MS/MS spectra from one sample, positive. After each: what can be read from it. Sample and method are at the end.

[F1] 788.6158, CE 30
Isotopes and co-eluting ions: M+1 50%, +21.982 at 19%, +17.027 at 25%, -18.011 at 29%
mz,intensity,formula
86.096,94,C5H12N+
92.008,68,
138.994,48,
184.073,999,C5H15NO4P+
276.143,59,
352.341,59,
492.765,68,
Annotation: PC 36:1, C44H86NO8P, [M+H]+; phosphatidylcholine by its class-specific fragments. Sum composition; the individual chains are not resolved. It comes off at 1279 s.

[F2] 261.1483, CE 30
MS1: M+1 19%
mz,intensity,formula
57.070,165,C4H9+
71.085,142,C5H11+
121.028,42,C7H5O2+
149.023,999,C8H5O3+
Annotation: Composition C16H21O3+; not identified further. Likely class: Benzene and substituted derivatives. It comes off at 1285 s.

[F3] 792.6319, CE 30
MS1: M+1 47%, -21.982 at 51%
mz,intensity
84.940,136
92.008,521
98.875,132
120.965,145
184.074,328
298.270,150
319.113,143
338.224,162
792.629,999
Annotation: Unassigned. It comes off at 1287 s.

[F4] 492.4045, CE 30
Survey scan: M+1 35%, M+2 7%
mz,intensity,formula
85.101,73,C6H13+
102.128,999,
Annotation: Best ion formula, uncertain: C30H54NO4+. It comes off at 1292 s.

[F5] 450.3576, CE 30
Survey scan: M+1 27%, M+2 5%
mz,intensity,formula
60.081,999,C3H10N+
71.085,23,
92.006,22,
149.023,83,C8H5O3+
Annotation: Composition C27H48NO4+; not identified further. It comes off at 1294 s.

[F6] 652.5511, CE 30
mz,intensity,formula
69.070,25,
81.070,33,
83.085,28,
88.112,999,
95.085,40,C7H11+
97.101,25,
109.101,21,
121.101,33,
135.116,27,
282.278,22,
310.311,21,
353.267,73,C21H37O4+
381.298,125,C23H41O4+
575.500,23,
Annotation: Composition C39H74NO6+; not identified further. It comes off at 1282 s.

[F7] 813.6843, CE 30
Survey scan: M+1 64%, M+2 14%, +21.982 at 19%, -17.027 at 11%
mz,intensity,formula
86.096,75,C5H12N+
124.999,24,
184.073,999,C5H15NO4P+
Annotation: Lipid: SM 42:2;O2 (C47H93N2O6P, [M+H]+). Sum composition; the individual chains are not resolved. It comes off at 1287 s.

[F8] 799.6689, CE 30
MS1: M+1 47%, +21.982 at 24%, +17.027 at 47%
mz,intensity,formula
86.096,71,C5H12N+
92.007,42,
125.000,37,
184.073,999,C5H15NO4P+
272.086,23,
694.231,20,
Annotation: sphingomyelin; SM 41:2;O2; C46H91N2O6P; [M+H]+. It comes off at 1290 s.

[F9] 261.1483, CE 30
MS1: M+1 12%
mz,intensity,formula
57.070,139,C4H9+
71.085,162,C5H11+
121.027,27,
149.023,999,C8H5O3+
Annotation: Composition C16H21O3+; not identified further. Likely class: Benzene and substituted derivatives. It comes off at 1292 s.

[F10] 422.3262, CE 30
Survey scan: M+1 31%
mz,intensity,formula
57.070,81,C4H9+
71.085,100,C5H11+
90.990,35,
92.010,55,
101.872,42,
102.127,70,
149.023,999,C8H5O3+
167.033,62,C8H7O4+
Annotation: C25H44NO4+; most likely C25H40O4 as [M+NH4]+. No structure assigned. Likely class: Benzene and substituted derivatives. It comes off at 1288 s.

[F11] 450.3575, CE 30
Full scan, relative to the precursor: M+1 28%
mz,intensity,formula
60.081,999,C3H10N+
92.013,21,
149.023,100,C8H5O3+
Annotation: Composition C27H48NO4+; not identified further. It comes off at 1280 s.

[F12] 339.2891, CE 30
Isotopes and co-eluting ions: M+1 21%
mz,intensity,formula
55.054,266,C4H7+
57.033,250,C3H5O+
57.070,278,C4H9+
67.054,226,C5H7+
69.070,625,C5H9+
71.085,171,C5H11+
81.070,414,C6H9+
83.085,423,C6H11+
95.085,441,C7H11+
97.101,398,C7H13+
109.101,245,C8H13+
121.101,300,C9H13+
135.117,259,C10H15+
339.288,999,C21H39O3+ (precursor)
Annotation: Composition C21H39O3+; not identified further. Likely class: Glycerolipids. Possibly formed in the source. It comes off at 1293 s.

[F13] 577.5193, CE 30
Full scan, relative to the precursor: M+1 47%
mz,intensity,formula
55.055,188,C4H7+
57.070,559,C4H9+
67.054,302,C5H7+
69.070,381,C5H9+
71.085,647,C5H11+
81.070,439,C6H9+
83.085,380,C6H11+
85.101,200,C6H13+
95.085,999,C7H11+
97.101,426,C7H13+
109.101,426,C8H13+
121.101,256,C9H13+
135.117,221,C10H15+
577.517,937,C37H69O4+ (precursor)
Annotation: Composition C37H69O4+; not identified further. Likely class: Glycerolipids. It comes off at 1292 s.

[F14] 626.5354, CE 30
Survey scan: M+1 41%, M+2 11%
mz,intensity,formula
57.070,432,C4H9+
71.049,691,C4H7O+
71.085,388,C5H11+
81.070,507,C6H9+
83.086,449,C6H11+
95.085,726,C7H11+
109.101,449,C8H13+
121.101,372,C9H13+
353.268,999,C21H37O4+
355.283,974,C21H39O4+
367.283,554,C22H39O4+
381.298,822,C23H41O4+
383.315,536,C23H43O4+
521.456,632,C33H61O4+
Annotation: Composition C37H72NO6+; not identified further. Likely class: Glycerolipids. It comes off at 1278 s.

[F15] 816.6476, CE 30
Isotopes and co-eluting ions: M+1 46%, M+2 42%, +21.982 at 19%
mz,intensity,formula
86.096,77,C5H12N+
92.012,35,
184.073,999,C5H15NO4P+
185.077,102,
186.077,51,
Annotation: Level 3: PC 38:1 | C46H90NO8P | [M+H]+. It comes off at 1293 s.

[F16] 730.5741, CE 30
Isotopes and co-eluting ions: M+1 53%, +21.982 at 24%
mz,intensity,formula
57.070,149,C4H9+
67.054,225,C5H7+
69.070,397,C5H9+
81.070,326,C6H9+
83.085,332,C6H11+
92.011,331,
95.085,387,C7H11+
97.101,374,C7H13+
121.100,156,C9H13+
125.096,151,C8H13O+
294.314,148,C20H40N+
339.288,999,C21H39O3+
367.320,845,C23H43O3+
392.289,220,
Annotation: Composition C41H81NO7P+; not identified further. Likely class: Glycerophospholipids. It comes off at 1284 s.

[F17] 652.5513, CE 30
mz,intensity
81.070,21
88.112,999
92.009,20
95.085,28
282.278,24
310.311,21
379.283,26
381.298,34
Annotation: Composition C39H74NO6+; not identified further. Likely class: Glycerolipids. It comes off at 1289 s.

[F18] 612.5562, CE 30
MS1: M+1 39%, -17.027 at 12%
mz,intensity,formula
57.070,291,C4H9+
69.070,137,C5H9+
71.085,246,C5H11+
81.070,143,C6H9+
83.085,131,C6H11+
85.101,175,C6H13+
92.008,172,
95.085,305,C7H11+
97.101,159,C7H13+
109.101,172,C8H13+
121.101,150,C9H13+
313.272,999,C19H37O3+
339.288,882,C21H39O3+
577.519,573,C37H69O4+
Annotation: Lipid: DG 16:0_18:1 (C37H70O5, [M+NH4]+). It comes off at 1292 s.

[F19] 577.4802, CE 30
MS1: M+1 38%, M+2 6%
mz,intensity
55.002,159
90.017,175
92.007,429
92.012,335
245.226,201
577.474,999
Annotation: Unassigned. It comes off at 1278 s.

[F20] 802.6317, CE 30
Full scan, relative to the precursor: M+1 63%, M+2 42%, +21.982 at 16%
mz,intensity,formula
86.096,85,C5H12N+
92.006,33,
92.012,33,
125.000,39,
184.073,999,C5H15NO4P+
Annotation: Level 3: PC 37:1 | C45H88NO8P | [M+H]+. It comes off at 1276 s.

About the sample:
Sample origin: Mus musculus
Mass spectrometer: Thermo Q Exactive Orbitrap
Genotype: wild type
Dose: 100 uM
Strain: 3T3-L1
Material: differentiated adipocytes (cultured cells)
Time: 96 h
Treatment: odd-chain fatty acid mix (FA 15:0, FA 17:0)
Dataset: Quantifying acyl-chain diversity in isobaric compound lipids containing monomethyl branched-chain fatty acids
